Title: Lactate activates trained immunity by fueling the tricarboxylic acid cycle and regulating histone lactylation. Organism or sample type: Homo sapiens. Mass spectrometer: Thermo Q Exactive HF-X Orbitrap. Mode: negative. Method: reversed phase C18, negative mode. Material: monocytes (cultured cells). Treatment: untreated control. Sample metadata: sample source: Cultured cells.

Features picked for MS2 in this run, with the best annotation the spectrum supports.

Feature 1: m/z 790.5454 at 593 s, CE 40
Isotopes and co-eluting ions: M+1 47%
pk 66.919 7 / pk 78.959 31 "O3P-" / pk 78.962 7 / pk 140.012 12 "C2H7NO4P-" / pk 206.847 8 / pk 281.249 55 "C18H33O2-" / pk 285.259 19 "C21H33-" / pk 288.108 7 / pk 303.807 17 / pk 329.249 100 "C22H33O2-" / pk 445.380 9 "C26H54O3P-" / pk 456.867 8 / pk 478.294 10 "C23H45NO7P-" / pk 689.792 8 / pk 790.546 26 "precursor"
What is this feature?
Level 3: PE 18:1_22:5 | C45H78NO8P | [M-H]-.

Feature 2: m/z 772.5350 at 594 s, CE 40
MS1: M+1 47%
pk 78.959 38 "O3P-" / pk 81.035 9 "C5H5O-" / pk 93.973 9 / pk 130.952 10 / pk 139.042 10 / pk 167.918 9 / pk 196.038 12 "C5H11NO5P-" / pk 225.952 9 / pk 258.162 9 / pk 283.244 40 "C21H31-" / pk 303.800 43 / pk 327.233 100 "C22H31O2-" / pk 462.299 20 "C23H45NO6P-" / pk 497.452 8 / pk 548.003 10 / pk 628.839 9 / pk 762.980 11 / pk 772.535 22 "precursor"
What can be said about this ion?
[M-H]- of PE O-40:8, C45H76NO7P. (p = 1.00)

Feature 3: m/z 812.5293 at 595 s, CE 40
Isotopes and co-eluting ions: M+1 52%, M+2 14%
pk 78.959 53 "O3P-" / pk 96.917 15 / pk 115.019 16 / pk 152.996 17 "C3H6O5P-" / pk 159.944 15 / pk 170.901 15 / pk 220.894 19 / pk 283.243 24 "C21H31-" / pk 303.233 21 "C20H31O2-" / pk 303.789 50 / pk 303.810 45 / pk 305.249 58 "C20H33O2-" / pk 327.234 100 "C22H31O2-" / pk 372.152 16 / pk 502.295 20 / pk 519.623 17 / pk 610.758 20
What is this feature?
[M-H]- of PE 42:9, C47H76NO8P. (p = 1.00)
